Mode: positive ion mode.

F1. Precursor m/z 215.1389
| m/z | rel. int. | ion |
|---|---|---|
| 84.9597 | 17 |  |
| 109.1011 | 5 | C8H13+ |
| 158.9276 | 8 |  |
| 176.9382 | 14 |  |
| 179.1178 | 19 | C10H15N2O+ (2 H2O lost) |
| 194.9485 | 5 |  |
| 197.1283 | 100 | C10H17N2O2+ (H2O lost) |
| 198.1313 | 5 |  |
| 198.1488 | 16 |  |
| 204.9331 | 7 |  |
| 215.1389 | 9 | precursor |
Interpretation: [M+H]+ of C10H18N2O3: Dethiobiotin, CC1NC(=O)NC1CCCCCC(=O)O. It comes off at 2.7 min.
Possible structures for C10H18N2O3 [M+H]+ (probability): Dethiobiotin, CC1NC(=O)NC1CCCCCC(=O)O, p=100% | something else, p=0%

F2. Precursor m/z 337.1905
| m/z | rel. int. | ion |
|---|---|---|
| 93.0698 | 3 | C7H9+ |
| 97.0760 | 17 | C5H9N2+ |
| 121.0647 | 41 | C8H9O+ |
| 217.1336 | 36 | C13H17N2O+ |
| 218.1371 | 2 |  |
| 337.1907 | 100 | precursor |
Interpretation: The ion is C21H25N2O2+. It comes off at 3.3 min.

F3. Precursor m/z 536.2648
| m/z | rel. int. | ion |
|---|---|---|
| 89.0597 | 5 |  |
| 148.0038 | 100 |  |
| 393.2401 | 6 |  |
| 411.2505 | 47 | C24H36NaO4+ |
| 412.2539 | 6 |  |
| 518.2535 | 5 |  |
| 536.2643 | 10 | precursor |
Interpretation: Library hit: CC(CCC(=O)NCCS(=O)(=O)O)C1CCC2C3C(O)CC4CC(=O)CCC4(C)C3CC(O)C12C; C26H43NO7S; [M+Na]+. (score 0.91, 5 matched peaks). It comes off at 3.7 min.

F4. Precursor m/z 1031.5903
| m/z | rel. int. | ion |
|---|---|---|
| 126.0218 | 40 | C2H8NO3S+ |
| 159.1167 | 8 | C12H15+ |
| 199.1479 | 10 | C15H19+ |
| 208.0636 | 13 | C7H14NO4S+ |
| 209.1322 | 19 |  |
| 211.1479 | 4 | C16H19+ |
| 213.1636 | 9 | C16H21+ |
| 225.1637 | 4 | C17H21+ |
| 227.1431 | 18 | C16H19O+ |
| 227.1782 | 7 |  |
| 241.1945 | 4 | C18H25+ |
| 319.2415 | 26 |  |
| 337.2520 | 52 |  |
| 338.2548 | 5 |  |
| 462.2669 | 100 | C26H40NO4S+ |
| 463.2697 | 12 |  |
| 480.2774 | 25 | C26H42NO5S+ |
| 498.2880 | 7 | C26H44NO6S+ |
Interpretation: The ion is C52H91N2O14S2+. Class: Steroids and steroid derivatives. It comes off at 4.0 min.
Possible structures for C26H45NO7S [2M+H]+ (probability): Taurocholic acid, CC(CCC(=O)NCCS(=O)(=O)O)C1CCC2C3C(O)CC4CC(O)CCC4(C)C3CC(O)C12C, p=30% | something else, p=70%

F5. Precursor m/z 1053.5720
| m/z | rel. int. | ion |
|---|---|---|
| 79.0543 | 9 | C6H7+ |
| 81.0336 | 15 | C5H5O+ |
| 81.0701 | 5 | C6H9+ |
| 83.0493 | 7 | C5H7O+ |
| 91.0542 | 6 | C7H7+ |
| 93.0698 | 4 | C7H9+ |
| 95.0492 | 6 | C6H7O+ |
| 105.0699 | 6 | C8H9+ |
| 131.0854 | 6 | C10H11+ |
| 148.0039 | 100 | C2H7NNaO3S+ |
| 337.2515 | 4 |  |
| 395.2560 | 22 |  |
| 413.2666 | 26 |  |
| 484.2476 | 17 |  |
| 502.2597 | 18 |  |
| 520.2699 | 19 |  |
| 538.2804 | 44 |  |
Interpretation: The ion is C52H90N2NaO14S2+. Class: Steroids and steroid derivatives. It comes off at 4.0 min.
Possible structures for C26H45NO7S [2M+Na]+ (probability): Taurocholic acid, CC(CCC(=O)NCCS(=O)(=O)O)C1CCC2C3C(O)CC4CC(O)CCC4(C)C3CC(O)C12C, p=30% | taurohyocholic acid, CC(CCC(=O)NCCS(=O)(=O)O)C1CCC2C3C(O)C(O)C4CC(O)CCC4(C)C3CCC12C, p=6% | CC(CCC(=O)NCCS(=O)(=O)O)C1CCC2C3(O)CCC4CC(O)CCC4(C)C3CC(O)C12C, p=3% | something else, p=61%

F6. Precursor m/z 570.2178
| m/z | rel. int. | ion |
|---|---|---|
| 71.0494 | 12 | C4H7O+ |
| 73.0287 | 25 | C3H5O2+ |
| 73.0650 | 11 | C4H9O+ |
| 81.0699 | 6 | C6H9+ |
| 85.0285 | 19 | C4H5O2+ |
| 87.0442 | 21 | C4H7O2+ |
| 89.0597 | 100 | C4H9O2+ |
| 105.0700 | 6 | C8H9+ |
| 115.0753 | 28 | C6H11O2+ |
| 117.0911 | 9 | C6H13O2+ |
| 133.0859 | 50 |  |
| 177.1121 | 16 | C8H17O4+ |
| 253.1948 | 11 | C19H25+ |
| 516.1863 | 62 | C26H30NO10+ (3 H2O lost) |
| 517.1866 | 8 |  |
| 534.1970 | 27 | C26H32NO11+ (2 H2O lost) |
| 552.2036 | 19 |  |
| 570.2199 | 27 | precursor |
Interpretation: Formula only (level 4): ion C26H36NO13+; adduct uncertain. It comes off at 4.0 min.

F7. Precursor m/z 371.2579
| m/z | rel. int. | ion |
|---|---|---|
| 101.0596 | 7 |  |
| 143.0854 | 7 | C11H11+ |
| 145.1011 | 8 | C11H13+ |
| 155.0854 | 9 | C12H11+ |
| 157.1011 | 13 | C12H13+ |
| 159.1167 | 10 | C12H15+ |
| 169.1010 | 10 | C13H13+ |
| 171.1167 | 7 | C13H15+ |
| 183.1167 | 8 | C14H15+ |
| 197.1322 | 32 | C15H17+ |
| 211.1480 | 13 | C16H19+ |
| 225.1635 | 8 | C17H21+ |
| 299.1996 | 10 | C20H27O2+ (C4H8O lost) |
| 311.1996 | 21 | C21H27O2+ (C3H8O lost) |
| 335.2362 | 10 | C24H31O+ (2 H2O lost) |
| 353.2474 | 100 | C24H33O2+ (H2O lost) |
| 354.2509 | 11 |  |
| 371.2579 | 77 | precursor |
Interpretation: Level 3: related to the [M+H-2H2O]+ ion of Cygnocholic acid, CC(CCC(=O)O)C1CC(O)C2C3C(O)CC4CC(O)CCC4(C)C3CCC12C, with -H2 (-2.0157 Da). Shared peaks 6, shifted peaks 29. Ion formula C24H35O3+. The formula is firmer than the structure. It comes off at 4.1 min.

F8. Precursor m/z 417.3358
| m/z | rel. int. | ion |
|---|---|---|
| 67.0545 | 33 | C5H7+ |
| 81.0699 | 66 | C6H9+ |
| 89.0597 | 88 |  |
| 93.0697 | 43 | C7H9+ |
| 95.0855 | 54 | C7H11+ |
| 107.0854 | 52 | C8H11+ |
| 109.1011 | 67 | C8H13+ |
| 119.0855 | 34 | C9H11+ |
| 121.1015 | 35 | C9H13+ |
| 133.0862 | 34 |  |
| 133.1011 | 39 |  |
| 145.1012 | 46 | C11H13+ |
| 159.1166 | 45 | C12H15+ |
| 171.1196 | 59 |  |
| 221.1533 | 49 | C14H21O2+ |
| 253.1945 | 57 |  |
| 381.3154 | 100 |  |
| 399.3269 | 96 | C27H43O2+ (H2O lost) |
Interpretation: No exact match. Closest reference: 22R-hydroxycholesterol (LMST01010086), CC(C)CCC(O)C(C)C1CCC2C3CC=C4CC(O)CCC4(C)C3CCC12C ([M+H-H2O]+ 385.3465), shifted by +31.9898 (+O2). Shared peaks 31, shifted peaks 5. Ion formula C27H45O3+. The link is tentative. It comes off at 4.3 min.

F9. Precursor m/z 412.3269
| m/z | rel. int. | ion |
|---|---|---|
| 55.0547 | 9 | C4H7+ |
| 57.0703 | 8 | C4H9+ |
| 59.0496 | 7 | C3H7O+ |
| 69.0702 | 12 | C5H9+ |
| 81.0700 | 6 | C6H9+ |
| 83.0856 | 49 | C6H11+ |
| 87.0440 | 6 | C4H7O2+ |
| 89.0597 | 100 | C4H9O2+ |
| 95.0854 | 4 | C7H11+ |
| 97.1011 | 17 | C7H13+ |
| 133.0858 | 87 |  |
| 151.0963 | 5 | C6H15O4+ |
| 177.1120 | 11 | C8H17O4+ |
| 195.1226 | 6 | C8H19O5+ |
| 239.1488 | 65 | C10H23O6+ |
| 377.2901 | 11 | C20H41O6+ (H2O + NH3 lost) |
Interpretation: Likely formula C20H42O7 ([M+NH4]+, ion C20H46NO7+). Class: Organooxygen compounds. It comes off at 4.4 min.
Possible structures for C20H42O7 [M+NH4]+ (probability): OCCCCCCCCCCOCCOCCOCCOCCOCCO (in silico), p=9% | CCCCCCCCC(O)COCCOCCOCCOCCOCCO, p=7% | something else, p=84%

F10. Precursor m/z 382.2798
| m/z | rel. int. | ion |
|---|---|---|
| 55.0547 | 12 | C4H7+ |
| 57.0703 | 10 | C4H9+ |
| 59.0496 | 13 | C3H7O+ |
| 69.0702 | 13 | C5H9+ |
| 77.0598 | 13 | C3H9O2+ |
| 81.0700 | 6 | C6H9+ |
| 83.0856 | 55 | C6H11+ |
| 87.0441 | 41 | C4H7O2+ |
| 89.0597 | 19 | C4H9O2+ |
| 95.0855 | 6 | C7H11+ |
| 97.1011 | 18 | C7H13+ |
| 103.0389 | 100 | C4H7O3+ |
| 103.0752 | 11 | C5H11O2+ |
| 107.0702 | 7 | C4H11O3+ |
| 163.0964 | 78 | C7H15O4+ |
| 191.0913 | 27 | C8H15O5+ |
| 197.1534 | 5 | C12H21O2+ |
| 209.1019 | 79 | C8H17O6+ |
Interpretation: Likely formula C18H36O7 ([M+NH4]+, ion C18H40NO7+). It comes off at 4.4 min.

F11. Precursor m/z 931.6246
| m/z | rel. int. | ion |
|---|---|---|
| 76.0395 | 15 | C2H6NO2+ |
| 81.0336 | 5 | C5H5O+ |
| 107.0856 | 4 | C8H11+ |
| 158.0813 | 11 | C7H12NO3+ |
| 159.1163 | 5 | C12H15+ |
| 199.1482 | 6 | C15H19+ |
| 209.1324 | 15 | C16H17+ |
| 211.1484 | 5 | C16H19+ |
| 213.1638 | 10 | C16H21+ |
| 227.1434 | 14 | C16H19O+ |
| 227.1784 | 6 | C17H23+ |
| 319.2417 | 23 | C24H31+ |
| 337.2522 | 49 | C24H33O+ |
| 412.2846 | 100 | C26H38NO3+ |
| 413.2873 | 13 |  |
| 430.2951 | 50 | C26H40NO4+ |
| 448.3055 | 15 | C26H42NO5+ |
| 466.3163 | 7 | C26H44NO6+ |
Interpretation: The ion is C52H87N2O12+. Class: Steroids and steroid derivatives. It comes off at 4.5 min.
Possible structures for C26H43NO6 [2M+H]+ (probability): glycocholic acid, CC(CCC(=O)NCC(=O)O)C1CCC2C3C(O)CC4CC(O)CCC4(C)C3CC(O)C12C, p=30% | CC(CCC(=O)NCC(=O)O)C1CCC2C3(O)CCC4CC(O)CCC4(C)C3CC(O)C12C, p=8% | glycohyocholic acid, CC(CCC(=O)NCC(=O)O)C1CCC2C3C(O)C(O)C4CC(O)CCC4(C)C3CCC12C, p=5% | something else, p=57%

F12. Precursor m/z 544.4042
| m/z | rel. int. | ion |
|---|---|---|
| 55.0547 | 7 | C4H7+ |
| 57.0703 | 5 | C4H9+ |
| 69.0702 | 6 | C5H9+ |
| 81.0701 | 4 | C6H9+ |
| 83.0856 | 28 | C6H11+ |
| 87.0441 | 7 | C4H7O2+ |
| 89.0597 | 100 | C4H9O2+ |
| 97.1012 | 10 | C7H13+ |
| 121.0646 | 4 | C8H9O+ |
| 133.0859 | 67 |  |
| 157.1584 | 4 | C10H21O+ |
| 177.1121 | 17 | C8H17O4+ |
| 183.1379 | 14 | C11H19O2+ |
| 371.2280 | 9 | C16H35O9+ |
| 447.3473 | 4 |  |
Interpretation: Likely formula C26H54O10 ([M+NH4]+, ion C26H58NO10+). It comes off at 4.6 min.
Possible structures for C26H54O10 [M+NH4]+ (probability): CCCCCCCCC(O)COCCOCCOCCOCCOCCOCCOCCOCCO, p=34% | OCCCCCCCCCCOCCOCCOCCOCCOCCOCCOCCOCCO (in silico), p=5% | something else, p=61%

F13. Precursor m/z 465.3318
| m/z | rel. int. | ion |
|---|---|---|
| 76.0395 | 60 | C2H6NO2+ |
| 95.0855 | 5 | C7H11+ |
| 147.1167 | 4 | C11H15+ |
| 158.0811 | 4 | C7H12NO3+ |
| 159.1168 | 13 | C12H15+ |
| 161.1324 | 8 | C12H17+ |
| 199.1480 | 5 | C15H19+ |
| 211.1481 | 7 | C16H19+ |
| 237.1639 | 6 | C18H21+ |
| 255.1742 | 5 | C18H23O+ |
| 319.2415 | 22 | C24H31+ |
| 337.2521 | 46 | C24H33O+ |
| 338.2550 | 5 |  |
| 355.2631 | 34 | C24H35O2+ |
| 412.2843 | 19 | C26H38NO3+ (2 H2O + NH3 lost) |
| 430.2950 | 100 | C26H40NO4+ (H2O + NH3 lost) |
| 431.2985 | 12 |  |
| 448.3054 | 23 | C26H42NO5+ (NH3 lost) |
Interpretation: Likely formula C26H41NO5 ([M+NH4]+, ion C26H45N2O5+). Class: Steroids and steroid derivatives. It comes off at 4.7 min.
Possible structures for C26H41NO5 [M+NH4]+ (probability): 7-oxo-glycolithocholate, CC(CCC(=O)NCC(=O)O)C1CCC2C3C(=O)CC4CC(O)CCC4(C)C3CCC12C, p=47% | something else, p=53%

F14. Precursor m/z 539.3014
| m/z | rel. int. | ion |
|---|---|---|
| 441.3338 | 100 | C27H46NaO3+ (H2O4S lost) |
| 442.3372 | 14 |  |
| 459.3442 | 12 | C27H48NaO4+ (SO3 lost) |
Interpretation: Likely formula C27H48O7S ([M+Na]+, ion C27H48NaO7S+). Class: Steroids and steroid derivatives. It comes off at 4.8 min.

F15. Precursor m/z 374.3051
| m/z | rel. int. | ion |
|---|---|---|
| 81.0699 | 27 | C6H9+ |
| 95.0854 | 26 | C7H11+ |
| 100.0756 | 40 |  |
| 107.0855 | 21 | C8H11+ |
| 109.1011 | 16 | C8H13+ |
| 121.1011 | 18 | C9H13+ |
| 133.1012 | 18 |  |
| 135.1167 | 24 | C10H15+ |
| 147.1167 | 18 | C11H15+ |
| 149.1324 | 21 | C11H17+ |
| 161.1325 | 20 | C12H17+ |
| 175.1479 | 25 | C13H19+ |
| 177.1273 | 18 |  |
| 201.1634 | 24 | C15H21+ |
| 215.1793 | 18 | C16H23+ |
| 321.2575 | 34 | C24H33+ (2 H2O + NH3 lost) |
| 339.2683 | 53 | C24H35O+ (H2O + NH3 lost) |
| 356.2953 | 100 | C24H38NO+ (H2O lost) |
Interpretation: Level 3: related to the [M+H-H2O]+ ion of Deoxycholic acid, CC(CCC(=O)O)C1CCC2C3CCC4CC(O)CCC4(C)C3CC(O)C12C, with +HN -O (-0.9840 Da). 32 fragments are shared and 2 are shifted. Ion formula C24H40NO2+. Likely change: O replaced by NH (such as acid to amide). Treat the relationship as a lead only. It comes off at 5.1 min.

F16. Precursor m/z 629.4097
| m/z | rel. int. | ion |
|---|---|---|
| 57.0703 | 5 | C4H9+ |
| 89.0597 | 22 | C4H9O2+ |
| 133.0859 | 12 |  |
| 171.1379 | 100 | C10H19O2+ |
| 172.1409 | 5 |  |
Interpretation: The ion is C30H61O13+. Class: Fatty Acyls. It comes off at 5.2 min.

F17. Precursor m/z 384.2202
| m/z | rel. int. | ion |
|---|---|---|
| 67.0545 | 16 | C5H7+ |
| 69.0701 | 10 | C5H9+ |
| 81.0700 | 23 | C6H9+ |
| 85.0285 | 14 | C4H5O2+ |
| 86.0059 | 14 | C3H4NS+ |
| 93.0698 | 13 | C7H9+ |
| 95.0855 | 17 | C7H11+ |
| 107.0854 | 12 | C8H11+ |
| 119.0855 | 15 | C9H11+ |
| 121.1011 | 16 | C9H13+ |
| 130.0862 | 32 | C6H12NO2+ |
| 132.0113 | 72 | C4H6NO2S+ |
| 163.1480 | 16 | C12H19+ |
| 189.1636 | 13 | C14H21+ |
| 264.1774 | 21 | C16H26NS+ |
| 310.1828 | 60 | C17H28NO2S+ (C3H6O2 lost) |
| 338.2144 | 58 | C19H32NO2S+ (CH2O2 lost) |
| 384.2206 | 100 | precursor |
Interpretation: Likely formula C20H33NO4S ([M+H]+, ion C20H34NO4S+). It comes off at 5.4 min.

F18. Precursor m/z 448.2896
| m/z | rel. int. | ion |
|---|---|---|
| 83.0493 | 5 | C5H7O+ |
| 84.0445 | 30 | C4H6NO+ |
| 95.0856 | 5 | C7H11+ |
| 96.0444 | 5 | C5H6NO+ |
| 98.0601 | 13 | C5H8NO+ |
| 108.0443 | 6 | C6H6NO+ |
| 126.0549 | 100 | C6H8NO2+ |
| 138.0549 | 57 | C7H8NO2+ |
| 144.0656 | 10 | C6H10NO3+ |
| 168.0655 | 56 | C8H10NO3+ |
| 186.0761 | 26 | C8H12NO4+ |
| 191.1429 | 7 | C13H19O+ |
| 204.0862 | 6 | C8H14NO5+ |
| 383.0959 | 6 |  |
| 403.1227 | 14 |  |
| 421.1335 | 12 |  |
| 426.1395 | 41 |  |
| 444.1497 | 8 |  |
Interpretation: Likely formula C22H41NO8 ([M+H]+, ion C22H42NO8+). It comes off at 5.4 min.
Possible structures for C22H41NO8 [M+H]+ (probability): CC(=O)N(C(=O)CCCCCCCCCCCCCO)C1C(O)OC(CO)C(O)C1O (in silico), p=9% | CCCCCCCCCCCC(O)CC(=O)C1(O)OC(CO)C(O)C(O)C1NC(C)=O, p=5% | CCCCCCCCCCCC(O)CC(=O)OC1OC(CO)C(O)C(O)C1NC(C)=O, p=5% | something else, p=81%

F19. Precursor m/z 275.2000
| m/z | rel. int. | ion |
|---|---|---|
| 67.0546 | 16 | C5H7+ |
| 69.0702 | 15 | C5H9+ |
| 81.0700 | 23 | C6H9+ |
| 91.0542 | 17 | C7H7+ |
| 93.0697 | 18 | C7H9+ |
| 95.0858 | 16 | C7H11+ |
| 100.1120 | 16 |  |
| 105.0697 | 26 | C8H9+ |
| 119.0854 | 17 | C9H11+ |
| 131.0855 | 35 | C10H11+ |
| 133.1011 | 20 |  |
| 145.1011 | 20 | C11H13+ |
| 159.1175 | 19 | C12H15+ |
| 173.1325 | 19 | C13H17+ |
| 183.1169 | 14 |  |
| 239.1792 | 14 | C18H23+ (2 H2O lost) |
| 257.1897 | 22 | C18H25O+ (H2O lost) |
| 275.2000 | 100 | precursor |
Interpretation: The ion is C18H27O2+. Class: Fatty Acyls. It comes off at 5.4 min.

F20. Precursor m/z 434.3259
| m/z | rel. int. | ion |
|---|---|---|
| 121.0647 | 58 | C8H9O+ |
| 142.1590 | 15 | C9H20N+ |
| 262.2162 | 100 | C17H28NO+ |
| 263.2195 | 8 |  |
| 434.3270 | 14 | precursor |
Interpretation: The ion is C26H44NO4+. It comes off at 5.6 min.

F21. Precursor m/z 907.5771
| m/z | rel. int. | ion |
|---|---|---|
| 62.0604 | 26 | C2H8NO+ |
| 95.0855 | 4 | C7H11+ |
| 155.0102 | 5 | C3H8O5P+ |
| 282.2787 | 6 | C18H36NO+ |
| 313.2729 | 100 | C19H37O3+ |
| 314.2765 | 8 |  |
| 393.2401 | 6 | C19H38O6P+ |
| 436.2820 | 23 | C21H43NO6P+ |
| 454.2926 | 22 | C21H45NO7P+ |
Interpretation: The ion is C42H89N2O14P2+. Class: Glycerophospholipids. It comes off at 6.1 min.

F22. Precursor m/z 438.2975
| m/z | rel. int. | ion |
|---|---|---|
| 57.0703 | 12 | C4H9+ |
| 71.0858 | 13 | C5H11+ |
| 81.0700 | 9 | C6H9+ |
| 83.0856 | 6 | C6H11+ |
| 85.1012 | 9 | C6H13+ |
| 95.0855 | 15 | C7H11+ |
| 97.1011 | 8 | C7H13+ |
| 98.9841 | 16 | H4O4P+ |
| 109.1012 | 9 | C8H13+ |
| 111.1169 | 4 | C8H15+ |
| 123.1168 | 4 | C9H15+ |
| 155.0104 | 100 | C3H8O5P+ |
| 227.2007 | 6 | C14H27O2+ |
| 267.2679 | 7 | C18H35O+ |
| 421.2714 | 8 | C21H42O6P+ (NH3 lost) |
Interpretation: The ion is C21H45NO6P+. It comes off at 7.0 min.
Possible structures for C21H41O6P [M+NH4]+ (probability): CPA(18:0/0:0), CCCCCCCCCCCCCCCCCC(=O)OCC1COP(=O)(O)O1, p=45% | CCCCCCCC=CCCCCCCCCC1OCC(COP(=O)(O)O)O1, p=3% | something else, p=52%

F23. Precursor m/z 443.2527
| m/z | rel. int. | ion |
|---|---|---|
| 57.0703 | 3 | C4H9+ |
| 60.0812 | 4 |  |
| 69.0700 | 2 | C5H9+ |
| 71.0858 | 2 | C5H11+ |
| 73.0286 | 3 | C3H5O2+ |
| 73.0650 | 5 | C4H9O+ |
| 81.0700 | 3 | C6H9+ |
| 83.0855 | 2 | C6H11+ |
| 85.0285 | 35 | C4H5O2+ |
| 86.0317 | 2 |  |
| 89.0598 | 3 |  |
| 95.0853 | 3 | C7H11+ |
| 103.0388 | 2 | C4H7O3+ |
| 109.1010 | 3 | C8H13+ |
| 119.0853 | 2 | C9H11+ |
| 145.0496 | 3 |  |
| 176.9923 | 30 | C3H7NaO5P+ |
| 443.2522 | 100 | precursor |
Interpretation: The ion is C21H41NaO6P+. This ion alone may not settle the call. It comes off at 7.0 min.

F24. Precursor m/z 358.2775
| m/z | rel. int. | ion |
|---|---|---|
| 55.0547 | 17 | C4H7+ |
| 57.0704 | 18 | C4H9+ |
| 61.0111 | 30 | C2H5S+ |
| 67.0545 | 20 | C5H7+ |
| 69.0701 | 43 | C5H9+ |
| 81.0701 | 38 | C6H9+ |
| 83.0856 | 40 | C6H11+ |
| 87.0263 | 15 | C4H7S+ |
| 95.0855 | 42 | C7H11+ |
| 97.1011 | 39 | C7H13+ |
| 109.1012 | 32 | C8H13+ |
| 119.0854 | 14 | C9H11+ |
| 121.1012 | 18 | C9H13+ |
| 123.1166 | 15 | C9H15+ |
| 133.1010 | 20 |  |
| 312.2709 | 19 | C19H38NS+ (CH2O2 lost) |
| 341.2509 | 100 | C20H37O2S+ (NH3 lost) |
| 358.2773 | 84 | precursor |
Interpretation: Formula C20H39NO2S ([M+H]+), rings plus double bonds: 2. No structure assigned. It comes off at 7.1 min.

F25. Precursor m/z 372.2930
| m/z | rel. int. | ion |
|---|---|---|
| 55.0547 | 9 | C4H7+ |
| 57.0703 | 8 | C4H9+ |
| 67.0546 | 11 | C5H7+ |
| 69.0701 | 17 | C5H9+ |
| 76.0217 | 13 | C2H6NS+ |
| 81.0700 | 22 | C6H9+ |
| 83.0856 | 19 | C6H11+ |
| 87.0263 | 19 | C4H7S+ |
| 89.0597 | 14 |  |
| 95.0855 | 24 | C7H11+ |
| 97.1012 | 16 | C7H13+ |
| 101.0420 | 11 | C5H9S+ |
| 109.1012 | 13 | C8H13+ |
| 268.2994 | 40 | C18H38N+ |
| 283.2627 | 8 | C18H35O2+ (C3H7NS lost) |
| 326.2872 | 22 | C20H40NS+ (CH2O2 lost) |
| 355.2666 | 11 | C21H39O2S+ (NH3 lost) |
| 372.2932 | 100 | precursor |
Interpretation: Likely formula C21H41NO2S ([M+H]+, ion C21H42NO2S+). Class: Carboxylic acids and derivatives. It comes off at 8.1 min.
Possible structures for C21H41NO2S [M+H]+ (probability): CCCCCCCCCCCCCCCCCC1NC(C(=O)O)CS1 (in silico), p=20% | something else, p=80%

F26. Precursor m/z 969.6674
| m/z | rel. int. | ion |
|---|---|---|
| 67.0545 | 25 | C5H7+ |
| 71.0858 | 23 | C5H11+ |
| 79.0543 | 20 | C6H7+ |
| 81.0699 | 28 | C6H9+ |
| 87.0442 | 47 | C4H7O2+ |
| 89.0597 | 100 | C4H9O2+ |
| 91.0541 | 37 | C7H7+ |
| 93.0700 | 38 | C7H9+ |
| 95.0854 | 29 | C7H11+ |
| 105.0699 | 30 | C8H9+ |
| 109.1011 | 18 | C8H13+ |
| 117.0697 | 18 | C9H9+ |
| 119.0855 | 24 | C9H11+ |
| 121.1010 | 23 | C9H13+ |
| 131.0854 | 26 | C10H11+ |
| 133.0864 | 46 |  |
| 133.1010 | 21 |  |
| 185.1323 | 18 | C14H17+ |
Interpretation: Likely formula C48H98O17 ([M+Na]+, ion C48H98NaO17+). This ion alone may not settle the call. It comes off at 8.1 min.

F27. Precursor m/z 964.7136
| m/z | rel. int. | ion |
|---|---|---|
| 57.0703 | 18 | C4H9+ |
| 67.0545 | 6 | C5H7+ |
| 71.0858 | 23 | C5H11+ |
| 73.0650 | 11 | C4H9O+ |
| 79.0543 | 5 | C6H7+ |
| 81.0701 | 6 | C6H9+ |
| 83.0856 | 5 | C6H11+ |
| 85.1012 | 14 | C6H13+ |
| 87.0441 | 24 | C4H7O2+ |
| 89.0597 | 100 | C4H9O2+ |
| 91.0544 | 7 | C7H7+ |
| 107.0856 | 6 | C8H11+ |
| 117.0911 | 10 | C6H13O2+ |
| 131.0856 | 5 | C10H11+ |
| 133.0859 | 47 |  |
| 145.1011 | 5 | C11H13+ |
| 177.1119 | 10 | C8H17O4+ |
| 447.3465 | 5 | C28H47O4+ |
Interpretation: Likely formula C48H98O17 ([M+NH4]+, ion C48H102NO17+). It comes off at 8.1 min.
Possible structures for C48H98O17 [M+NH4]+ (probability): CCCCCCCCCCCCCCCCOCCOCCOCCOCCOCCOCCOCCOCCOCCOCCOCCOCCOCCOCCOCCOCCO, p=30% | something else, p=70%

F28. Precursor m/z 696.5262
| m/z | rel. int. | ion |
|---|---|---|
| 57.0341 | 4 | C3H5O+ |
| 57.0704 | 6 | C4H9+ |
| 59.0496 | 100 | C3H7O+ |
| 71.0859 | 4 | C5H11+ |
| 73.0650 | 9 | C4H9O+ |
| 81.0312 | 9 |  |
| 85.1016 | 5 | C6H13+ |
| 87.0442 | 36 | C4H7O2+ |
| 89.0598 | 17 | C4H9O2+ |
| 105.0998 | 5 |  |
| 115.1117 | 5 | C7H15O+ |
| 117.0909 | 7 | C6H13O2+ |
| 122.8569 | 5 |  |
| 133.0856 | 6 |  |
| 173.1537 | 20 | C10H21O2+ |
| 227.2010 | 5 | C14H27O2+ |
| 311.2938 | 59 | C20H39O2+ |
| 642.8282 | 5 |  |
Interpretation: Likely formula C36H70O11 ([M+NH4]+, ion C36H74NO11+). Class: Fatty Acyls. It comes off at 8.9 min.
Possible structures for C36H70O11 [M+NH4]+ (probability): CCCCCCCCCCCCCCCCCC(=O)OCCOCCOCCOCCOCCOCCOCCOCCOC(C)=O, p=33% | CCCCCCCCCCCCCCCCCC(=O)OCCOCCOCCOCCOCCOCCOCCOCCC(=O)OC, p=27% | something else, p=40%

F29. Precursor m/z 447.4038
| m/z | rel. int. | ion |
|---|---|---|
| 57.0703 | 28 | C4H9+ |
| 71.0858 | 27 | C5H11+ |
| 85.1013 | 9 | C6H13+ |
| 89.0597 | 100 |  |
| 133.0860 | 26 |  |
| 195.1229 | 12 | C8H19O5+ |
Interpretation: The ion is C26H55O5+. Class: Organooxygen compounds. It comes off at 9.0 min.

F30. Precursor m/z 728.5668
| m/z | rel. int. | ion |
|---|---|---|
| 56.0500 | 5 | C3H6N+ |
| 59.0495 | 6 | C3H7O+ |
| 69.0703 | 5 | C5H9+ |
| 79.0543 | 5 | C6H7+ |
| 81.0700 | 7 | C6H9+ |
| 94.0650 | 5 | C6H8N+ |
| 96.0808 | 11 | C6H10N+ |
| 105.0701 | 4 | C8H9+ |
| 119.0851 | 4 | C9H11+ |
| 133.1011 | 6 |  |
| 259.2411 | 14 | C19H31+ |
| 272.2574 | 6 | C16H34NO2+ |
| 276.2680 | 100 | C19H34N+ |
| 277.2718 | 5 |  |
| 530.4921 | 6 | C35H64NO2+ |
Interpretation: [M+H]+ of HexCer 35:2;O3, C41H77NO9. It comes off at 9.1 min.

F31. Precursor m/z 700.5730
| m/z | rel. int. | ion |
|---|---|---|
| 59.0495 | 27 | C3H7O+ |
| 98.0519 | 5 |  |
| 122.9969 | 5 |  |
| 127.1016 | 5 |  |
| 264.2679 | 100 | C18H34N+ |
| 265.2707 | 6 |  |
| 354.6915 | 6 |  |
| 635.4590 | 5 |  |
Interpretation: hexosylceramide; HexCer 18:1;O2/16:0; C40H77NO8; [M+H]+. Double-bond positions are not determined. It comes off at 9.4 min.

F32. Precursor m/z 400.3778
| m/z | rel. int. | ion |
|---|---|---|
| 311.2935 | 100 | C20H39O2+ (C4H11NO lost) |
| 312.2987 | 9 |  |
| 400.3772 | 37 | precursor |
Interpretation: The ion is C24H50NO3+. It comes off at 9.4 min.
Possible structures for C24H50NO3 [M]+ (probability): 2-hydroxyethyl-dimethyl-(2-octadecanoyloxyethyl)azanium, CCCCCCCCCCCCCCCCCC(=O)OCC[N+](C)(C)CCO, p=25% | something else, p=75%

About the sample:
Organism: Homo sapiens
Mass spectrometer: Q Exactive
Study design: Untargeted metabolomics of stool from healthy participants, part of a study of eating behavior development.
Sample: extract: ethanol-water (9:1); method: C18 RP-UHPLC, Q Exactive, positive mode; material: stool; clinical group: healthy
Title: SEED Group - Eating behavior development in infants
Tags: Metabolomics
Accession: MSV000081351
